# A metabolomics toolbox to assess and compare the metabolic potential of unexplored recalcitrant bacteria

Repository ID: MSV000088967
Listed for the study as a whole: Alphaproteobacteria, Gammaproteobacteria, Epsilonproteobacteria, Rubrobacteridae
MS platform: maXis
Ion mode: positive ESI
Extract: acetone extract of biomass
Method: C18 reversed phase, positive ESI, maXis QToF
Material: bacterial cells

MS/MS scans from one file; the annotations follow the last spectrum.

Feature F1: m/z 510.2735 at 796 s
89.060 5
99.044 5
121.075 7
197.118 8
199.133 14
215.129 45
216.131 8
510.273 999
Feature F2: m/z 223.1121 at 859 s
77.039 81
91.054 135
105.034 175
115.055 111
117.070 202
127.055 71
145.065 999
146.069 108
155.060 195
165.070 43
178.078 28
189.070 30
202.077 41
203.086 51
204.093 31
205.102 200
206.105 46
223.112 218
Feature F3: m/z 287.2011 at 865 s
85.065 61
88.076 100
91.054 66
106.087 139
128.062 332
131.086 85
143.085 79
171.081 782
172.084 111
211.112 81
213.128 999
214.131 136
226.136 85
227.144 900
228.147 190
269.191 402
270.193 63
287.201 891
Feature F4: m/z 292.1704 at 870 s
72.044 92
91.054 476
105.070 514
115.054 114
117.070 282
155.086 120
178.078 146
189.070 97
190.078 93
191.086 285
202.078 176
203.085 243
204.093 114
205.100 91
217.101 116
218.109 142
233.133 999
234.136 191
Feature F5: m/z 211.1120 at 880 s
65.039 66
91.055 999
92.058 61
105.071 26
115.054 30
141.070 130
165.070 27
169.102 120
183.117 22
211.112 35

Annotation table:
F1 (510.2735): No confident match or formula.
F2 (223.1121): Likely formula C16H14O ([M+H]+, ion C16H15O+).
Fragment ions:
m/z 77.039 C6H5+ (C10H10O lost)
m/z 91.054 C7H7+ (C9H8O lost)
m/z 105.034 C7H5O+ (C9H10 lost)
m/z 115.055 C9H7+ (C7H8O lost)
m/z 117.070 C9H9+ (C7H6O lost)
m/z 127.055 C10H7+ (C6H8O lost)
m/z 145.065 C10H9O+ (C6H6 lost)
m/z 165.070 C13H9+ (C3H6O lost)
m/z 205.102 C16H13+ (H2O lost)
m/z 223.112 C16H15O+ precursor
F3 (287.2011): Likely formula C19H26O2 ([M+H]+, ion C19H27O2+).
Structure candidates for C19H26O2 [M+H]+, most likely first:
1,12-dihydroxy-20-norabieta-5(10),8,11,13-tetraene, CC(C)c1cc2c(cc1O)C1=C(CC2)C(C)(C)CCC1O 0.05
COc1cc2c(cc1C(C)C)C=C1C(C)(O)CCCC12C 0.05
something else 0.90
Fragment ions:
m/z 85.065 C5H9O+
m/z 91.054 C7H7+ (C12H20O2 lost)
m/z 128.062 C10H8+•
m/z 131.086 C10H11+ (C9H16O2 lost)
m/z 143.085 C11H11+ (C8H16O2 lost)
m/z 171.081 C12H11O+ (C7H16O lost)
m/z 213.128 C15H17O+ (C4H10O lost)
m/z 227.144 C16H19O+ (C3H8O lost)
m/z 269.191 C19H25O+ (H2O lost)
m/z 287.201 C19H27O2+ precursor
F4 (292.1704): Ion formula C20H22NO+; adduct and structure open.
Fragment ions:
m/z 72.044 C3H6NO+
m/z 91.054 C7H7+
m/z 105.070 C8H9+ (C12H13NO lost)
m/z 115.054 C9H7+ (C11H15NO lost)
m/z 117.070 C9H9+ (C11H13NO lost)
m/z 155.086 C12H11+ (C8H11NO lost)
m/z 178.078 C14H10+•
m/z 189.070 C15H9+ (C5H13NO lost)
m/z 191.086 C15H11+ (C5H11NO lost)
m/z 202.078 C16H10+•
m/z 203.085 C16H11+ (C4H11NO lost)
m/z 204.093 C16H12+•
m/z 217.101 C17H13+ (C3H9NO lost)
m/z 218.109 C17H14+•
m/z 233.133 C18H17+ (C2H5NO lost)
F5 (211.1120): Ion formula C15H15O+; adduct and structure open.
Fragment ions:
m/z 65.039 C5H5+ (C10H10O lost)
m/z 91.055 C7H7+ (C8H8O lost)
m/z 141.070 C11H9+ (C4H6O lost)
m/z 169.102 C13H13+ (C2H2O lost)
m/z 211.112 C15H15O+ precursor
